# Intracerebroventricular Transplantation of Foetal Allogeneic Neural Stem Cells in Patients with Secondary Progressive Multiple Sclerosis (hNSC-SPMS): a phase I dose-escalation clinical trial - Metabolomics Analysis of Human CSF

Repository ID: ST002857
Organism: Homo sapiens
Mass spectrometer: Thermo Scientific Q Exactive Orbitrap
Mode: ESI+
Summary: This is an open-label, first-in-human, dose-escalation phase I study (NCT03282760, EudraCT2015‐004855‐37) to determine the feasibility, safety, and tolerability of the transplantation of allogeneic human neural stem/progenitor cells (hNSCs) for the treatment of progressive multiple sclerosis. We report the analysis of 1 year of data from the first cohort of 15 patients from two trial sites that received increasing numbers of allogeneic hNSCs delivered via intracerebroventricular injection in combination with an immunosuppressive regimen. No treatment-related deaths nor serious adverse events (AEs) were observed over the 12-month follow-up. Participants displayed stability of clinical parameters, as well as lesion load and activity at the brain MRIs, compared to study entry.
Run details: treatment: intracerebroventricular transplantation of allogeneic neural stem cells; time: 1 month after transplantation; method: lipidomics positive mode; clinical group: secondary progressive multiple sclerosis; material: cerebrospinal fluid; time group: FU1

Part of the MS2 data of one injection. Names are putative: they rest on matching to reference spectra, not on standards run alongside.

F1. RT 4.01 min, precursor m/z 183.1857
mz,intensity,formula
183.1856,100,C11H23N2+ (precursor)
100.1126,15,C6H14N+ loss of C5H9N
86.0971,15,C5H12N+ loss of C6H11N
71.0863,12,C5H11+
57.0707,5,C4H9+
84.0813,4,C5H10N+ loss of C6H13N
178.0556,3,
160.0457,3,
98.0973,1,C6H12N+ loss of C5H11N
116.8417,1,
160.0062,1,
76.8920,1,
120.1141,1,
Annotation: Ion formula C11H23N2+; adduct and structure open.

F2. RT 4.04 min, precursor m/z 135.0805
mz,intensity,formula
135.0806,100,C9H11O+ (precursor)
107.0495,62,C7H7O+ loss of C2H4
93.0375,15,
95.0496,9,C6H7O+ loss of C3H4
53.0825,3,
Annotation: Ion formula C9H11O+; adduct and structure open.
Ranked candidates: 1-phenoxypropan-2-ol, CC(O)COc1ccccc1 as [M+H-H2O]+ 0.15 | anol, CC=Cc1ccc(O)cc1 as [M+H]+ 0.05 | other 0.80

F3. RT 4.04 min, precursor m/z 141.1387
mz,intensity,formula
141.1387,100,C8H17N2+ (precursor)
58.0660,42,C3H8N+ loss of C5H9N
56.0504,10,C3H6N+ loss of C5H11N
84.0816,9,C5H10N+ loss of C3H7N
117.9700,6,
57.0708,4,C4H9+ loss of C4H8N2
109.1081,4,
Annotation: Ion formula C8H17N2+; adduct and structure open.

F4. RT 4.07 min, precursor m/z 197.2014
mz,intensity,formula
197.2012,100,C12H25N2+ (precursor)
100.1125,17,C6H14N+ loss of C6H11N
71.0863,15,C5H11+
98.0969,9,C6H12N+ loss of C6H13N
127.1231,6,C7H15N2+ loss of C5H10
83.0861,2,C6H11+
57.0707,1,C4H9+
128.0003,1,
Annotation: Ion formula C12H25N2+; adduct and structure open.

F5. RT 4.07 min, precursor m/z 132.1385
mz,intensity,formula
132.1384,100,C7H18NO+ (precursor)
86.0971,68,C5H12N+ loss of C2H6O
90.0919,27,C4H12NO+ loss of C3H6
72.0816,19,C4H10N+ loss of C3H8O
115.1360,6,
114.1283,5,C7H16N+ loss of H2O
58.0661,5,C3H8N+ loss of C4H10O
100.1127,4,C6H14N+ loss of CH4O
Annotation: Ion formula C7H18NO+; adduct and structure open.

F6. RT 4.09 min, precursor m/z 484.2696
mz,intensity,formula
209.1174,100,C12H17O3+
135.0806,50,C9H11O+
91.0548,18,C7H7+
299.1662,5,C19H23O3+
Annotation: Likely formula C28H34O6 ([M+NH4]+, ion C28H38NO6+).
Ranked candidates for C28H34O6 [M+NH4]+: CC(C)(c1ccc(OCC(O)CO)cc1)c1ccc(OCC(O)COCc2ccccc2)cc1 (in silico) 0.22 | other 0.78

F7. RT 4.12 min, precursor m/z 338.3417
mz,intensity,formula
338.3411,100,C22H44NO+ (precursor)
83.0863,83,C6H11+
97.1016,70,C7H13+
299.0612,48,
69.0708,48,C5H9+
95.0860,47,C7H11+
81.0705,43,C6H9+
57.0708,40,C4H9+
71.0863,35,C5H11+
100.0763,32,C5H10NO+
135.1167,31,C10H15+
85.1017,30,C6H13+
303.3035,28,
321.3140,27,
Annotation: [M+H]+ of FA 22:1 amide, C22H43NO.

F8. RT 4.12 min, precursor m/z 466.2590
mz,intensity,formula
191.1065,100,C12H15O2+
135.0807,36,C9H11O+
209.1174,35,C12H17O3+
91.0546,15,C7H7+
58.9902,10,
299.1647,9,C19H23O3+
118.1534,9,
Annotation: Likely formula C28H32O5 ([M+NH4]+, ion C28H36NO5+). Class: Benzene and substituted derivatives.
Ranked candidates for C28H32O5 [M+NH4]+: CC(C)(c1ccc(OCC(O)COCc2ccccc2)cc1)c1ccc(OCC2CO2)cc1 (in silico) 0.19 | other 0.81

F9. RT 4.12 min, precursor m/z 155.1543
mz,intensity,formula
155.1543,100,C9H19N2+ (precursor)
71.0863,28,C5H11+ loss of C4H8N2
58.0660,24,C3H8N+ loss of C6H11N
98.0970,7,C6H12N+ loss of C3H7N
57.0707,7,C4H9+ loss of C5H10N2
86.0970,6,C5H12N+ loss of C4H7N
72.0815,4,C4H10N+ loss of C5H9N
138.1276,3,C9H16N+ loss of NH3
146.1026,2,
Annotation: Likely formula C9H18N2 ([M+H]+, ion C9H19N2+).

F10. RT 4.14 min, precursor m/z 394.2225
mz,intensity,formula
209.1172,100,C12H17O3+ (piece *C(C)(C)c1ccc(OCC(O)CO)cc1)
135.0806,38,C9H11O+
Annotation: [M+NH4]+ of C21H28O6: Bisphenol A bis(2,3-dihydroxypropyl) ether, CC(C)(c1ccc(OCC(O)CO)cc1)c1ccc(OCC(O)CO)cc1.
Ranked candidates for C21H28O6 [M+NH4]+: Bisphenol A bis(2,3-dihydroxypropyl) ether, CC(C)(c1ccc(OCC(O)CO)cc1)c1ccc(OCC(O)CO)cc1 0.90 | other 0.10

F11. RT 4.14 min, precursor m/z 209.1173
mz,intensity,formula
135.0805,100,C9H11O+ loss of C3H6O2
209.1172,25,C12H17O3+ (precursor)
149.0234,25,
167.0551,11,
107.0496,8,C7H7O+
Annotation: Ion formula C12H17O3+; adduct and structure open. May be an in-source fragment.

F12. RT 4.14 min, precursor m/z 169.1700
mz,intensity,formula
169.1700,100,C10H21N2+ (precursor)
86.0970,27,C5H12N+ loss of C5H9N
100.1126,9,C6H14N+ loss of C4H7N
72.0813,6,C4H10N+ loss of C6H11N
71.0863,6,C5H11+ loss of C5H10N2
57.0707,4,C4H9+
84.0813,3,C5H10N+ loss of C5H11N
143.9945,3,
61.9732,3,
81.0705,3,C6H9+ loss of C4H12N2
95.0025,2,
61.9058,2,
Annotation: Ion formula C10H21N2+; adduct and structure open.

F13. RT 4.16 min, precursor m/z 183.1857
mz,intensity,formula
183.1856,100,C11H23N2+ (precursor)
100.1126,18,C6H14N+ loss of C5H9N
71.0863,13,C5H11+
86.0971,13,C5H12N+ loss of C6H11N
57.0708,5,C4H9+
160.0457,4,
178.0558,3,
98.0967,2,C6H12N+ loss of C5H11N
69.0709,1,C5H9+
58.0227,1,
54.0826,1,
Annotation: Ion formula C11H23N2+; adduct and structure open.

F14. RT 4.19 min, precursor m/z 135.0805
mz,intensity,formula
135.0806,100,C9H11O+ (precursor)
107.0496,75,C7H7O+ loss of C2H4
93.0373,16,
95.0497,16,C6H7O+ loss of C3H4
93.0703,6,C7H9+ loss of C2H2O
53.0186,4,
Annotation: Ion formula C9H11O+; adduct and structure open.
Ranked candidates: 1-phenoxypropan-2-ol, CC(O)COc1ccccc1 as [M+H-H2O]+ 0.15 | anol, CC=Cc1ccc(O)cc1 as [M+H]+ 0.05 | other 0.80

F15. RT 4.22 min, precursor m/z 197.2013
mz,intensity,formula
197.2012,100,C12H25N2+ (precursor)
71.0864,16,C5H11+
100.1124,15,C6H14N+ loss of C6H11N
98.0969,10,C6H12N+ loss of C6H13N
127.1232,6,C7H15N2+ loss of C5H10
174.0058,3,
128.0005,3,
57.0708,2,C4H9+
125.9847,2,
83.0863,1,C6H11+
126.8728,1,
155.9956,1,
192.0113,1,
60.0718,1,
Annotation: Ion formula C12H25N2+; adduct and structure open.

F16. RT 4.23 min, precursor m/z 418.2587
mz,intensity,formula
191.1065,100,C12H15O2+
135.0804,60,C9H11O+
209.1170,60,C12H17O3+
117.0547,34,C5H9O3+
161.0959,16,C11H13O+
173.0965,14,C12H13O+
251.1633,12,
410.8028,6,
337.1126,6,
66.9970,6,
Annotation: Ion formula C24H36NO5+; adduct and structure open. Class: Benzene and substituted derivatives.

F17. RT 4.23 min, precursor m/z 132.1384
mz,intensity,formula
132.1383,100,C7H18NO+ (precursor)
86.0970,73,C5H12N+ loss of C2H6O
90.0919,28,C4H12NO+ loss of C3H6
72.0816,19,C4H10N+ loss of C3H8O
115.1356,6,
114.1280,6,C7H16N+ loss of H2O
58.0659,5,C3H8N+ loss of C4H10O
100.1125,5,C6H14N+ loss of CH4O
Annotation: Ion formula C7H18NO+; adduct and structure open.

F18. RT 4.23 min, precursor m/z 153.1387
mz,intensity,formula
153.1385,100,C9H17N2+ (precursor)
124.0992,5,
108.0814,1,C7H10N+ loss of C2H7N
109.0763,1,C6H9N2+ loss of C3H8
123.0916,1,C7H11N2+ loss of C2H6
83.0607,1,C4H7N2+ loss of C5H10
59.0610,1,C2H7N2+ loss of C7H10
96.8897,1,
Annotation: Ion formula C9H17N2+; adduct and structure open.

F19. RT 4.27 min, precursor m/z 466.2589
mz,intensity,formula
191.1066,100,C12H15O2+
135.0803,31,C9H11O+
209.1173,25,C12H17O3+
91.0548,20,C7H7+
114.8849,10,
83.0730,8,
57.9455,7,
Annotation: Likely formula C28H32O5 ([M+NH4]+, ion C28H36NO5+).
Ranked candidates for C28H32O5 [M+NH4]+: CC(C)(c1ccc(OCC(O)COCc2ccccc2)cc1)c1ccc(OCC2CO2)cc1 (in silico) 0.19 | other 0.81

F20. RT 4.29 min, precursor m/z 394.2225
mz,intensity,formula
209.1172,100,C12H17O3+ (piece *C(C)(C)c1ccc(OCC(O)CO)cc1)
135.0805,33,C9H11O+
Annotation: [M+NH4]+ of C21H28O6: Bisphenol A bis(2,3-dihydroxypropyl) ether, CC(C)(c1ccc(OCC(O)CO)cc1)c1ccc(OCC(O)CO)cc1.
Ranked candidates for C21H28O6 [M+NH4]+: Bisphenol A bis(2,3-dihydroxypropyl) ether, CC(C)(c1ccc(OCC(O)CO)cc1)c1ccc(OCC(O)CO)cc1 0.93 | other 0.07

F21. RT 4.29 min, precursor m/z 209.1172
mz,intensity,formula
135.0805,100,C9H11O+ loss of C3H6O2
149.0234,26,
209.1170,20,C12H17O3+ (precursor)
167.0555,11,
107.0495,8,C7H7O+
Annotation: Ion formula C12H17O3+; adduct and structure open. May be an in-source fragment.

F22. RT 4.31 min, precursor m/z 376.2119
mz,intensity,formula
191.1065,100,C12H15O2+ (piece *C(C)(C)c1ccc(OCC2CO2)cc1)
209.1171,75,C12H17O3+ (piece *C(C)(C)c1ccc(OCC(O)CO)cc1)
135.0806,61,C9H11O+
161.0962,10,C11H13O+
173.0965,6,C12H13O+
Annotation: [M+NH4]+, C21H26O5, CC(C)(c1ccc(OCC(O)CO)cc1)c1ccc(OCC2CO2)cc1, Bisphenol A (2,3-dihydroxypropyl) glycidyl ether [level 2]

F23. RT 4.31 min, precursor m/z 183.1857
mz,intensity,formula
183.1856,100,C11H23N2+ (precursor)
100.1125,15,C6H14N+ loss of C5H9N
86.0971,14,C5H12N+ loss of C6H11N
71.0863,14,C5H11+
57.0708,7,C4H9+
160.0453,6,
84.0813,4,C5H10N+ loss of C6H13N
178.0562,2,
142.0349,2,
98.0971,2,C6H12N+ loss of C5H11N
141.9839,1,
70.9401,1,
Annotation: Ion formula C11H23N2+; adduct and structure open.

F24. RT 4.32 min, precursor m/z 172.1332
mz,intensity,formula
172.1328,100,C9H18NO2+ (precursor)
154.1225,75,C9H16NO+ loss of H2O
84.0816,20,C5H10N+ loss of C4H8O2
58.0660,18,C3H8N+
68.8907,18,
151.0399,18,
Annotation: Ion formula C9H18NO2+; adduct and structure open.
Ranked candidates for C9H17NO2 [M+H]+: 3-(2-hydroxypropyl)-1-methylpiperidin-4-one, CC(O)CC1CN(C)CCC1=O 0.07 | 4-(dimethylamino)-6-methyl-3-methylideneoxan-2-ol, C=C1C(O)OC(C)CC1N(C)C 0.05 | 3-methyl-1,2,3,5,6,7,8,8a-octahydroindolizine-1,2-diol, CC1C(O)C(O)C2CCCCN12 0.04 | other 0.84

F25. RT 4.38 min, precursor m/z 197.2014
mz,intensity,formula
197.2012,100,C12H25N2+ (precursor)
71.0864,17,C5H11+
100.1126,17,C6H14N+ loss of C6H11N
98.0971,8,C6H12N+ loss of C6H13N
127.1231,6,C7H15N2+ loss of C5H10
174.0059,4,
155.9955,3,
125.9850,3,
128.0004,2,
83.0861,2,C6H11+
146.0104,2,
143.9944,1,
170.1132,1,
55.0551,1,C4H7+
Annotation: Ion formula C12H25N2+; adduct and structure open.

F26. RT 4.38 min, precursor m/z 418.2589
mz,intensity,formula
191.1066,100,C12H15O2+
135.0805,56,C9H11O+
209.1172,46,C12H17O3+
117.0549,28,C5H9O3+
173.0957,9,C12H13O+
97.9923,6,
161.0960,6,C11H13O+
226.0387,6,
251.1659,5,C15H23O3+
59.8865,5,
Annotation: Ion formula C24H36NO5+; adduct and structure open.

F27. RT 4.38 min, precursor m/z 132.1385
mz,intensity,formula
132.1384,100,C7H18NO+ (precursor)
86.0971,70,C5H12N+ loss of C2H6O
90.0920,28,C4H12NO+ loss of C3H6
72.0816,18,C4H10N+ loss of C3H8O
115.1360,6,
114.1281,5,C7H16N+ loss of H2O
58.0661,4,C3H8N+ loss of C4H10O
100.1126,4,C6H14N+ loss of CH4O
Annotation: Ion formula C7H18NO+; adduct and structure open.

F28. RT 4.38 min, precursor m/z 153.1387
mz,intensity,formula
153.1387,100,C9H17N2+ (precursor)
124.0996,4,
109.0763,1,C6H9N2+ loss of C3H8
83.0613,1,C4H7N2+ loss of C5H10
132.8958,1,
66.9403,1,
110.0842,1,
55.9222,1,
Annotation: Ion formula C9H17N2+; adduct and structure open.

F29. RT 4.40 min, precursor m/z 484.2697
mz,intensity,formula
209.1173,100,C12H17O3+
135.0805,51,C9H11O+
91.0548,12,C7H7+
Annotation: Likely formula C28H34O6 ([M+NH4]+, ion C28H38NO6+). Class: Benzene and substituted derivatives.
Ranked candidates for C28H34O6 [M+NH4]+: CC(C)(c1ccc(OCC(O)CO)cc1)c1ccc(OCC(O)COCc2ccccc2)cc1 (in silico) 0.22 | other 0.78

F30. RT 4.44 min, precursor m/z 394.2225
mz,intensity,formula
209.1173,100,C12H17O3+ (piece *C(C)(C)c1ccc(OCC(O)CO)cc1)
135.0805,39,C9H11O+
Annotation: [M+NH4]+ of C21H28O6: Bisphenol A bis(2,3-dihydroxypropyl) ether, CC(C)(c1ccc(OCC(O)CO)cc1)c1ccc(OCC(O)CO)cc1.
Ranked candidates for C21H28O6 [M+NH4]+: Bisphenol A bis(2,3-dihydroxypropyl) ether, CC(C)(c1ccc(OCC(O)CO)cc1)c1ccc(OCC(O)CO)cc1 0.93 | other 0.07

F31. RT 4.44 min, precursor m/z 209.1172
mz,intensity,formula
135.0805,100,C9H11O+ loss of C3H6O2
149.0233,27,
209.1171,22,C12H17O3+ (precursor)
167.0554,13,
107.0496,6,C7H7O+
Annotation: Ion formula C12H17O3+; adduct and structure open. May be an in-source fragment.

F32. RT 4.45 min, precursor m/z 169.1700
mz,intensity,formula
169.1700,100,C10H21N2+ (precursor)
86.0971,28,C5H12N+ loss of C5H9N
72.0816,8,C4H10N+ loss of C6H11N
100.1127,7,C6H14N+ loss of C4H7N
71.0863,7,C5H11+ loss of C5H10N2
84.0814,5,C5H10N+ loss of C5H11N
57.0708,4,C4H9+
143.9967,2,
Annotation: Ion formula C10H21N2+; adduct and structure open.

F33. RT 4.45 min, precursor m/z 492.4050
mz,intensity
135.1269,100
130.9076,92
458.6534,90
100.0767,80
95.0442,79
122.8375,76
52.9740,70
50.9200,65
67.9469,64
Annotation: No confident match or formula.
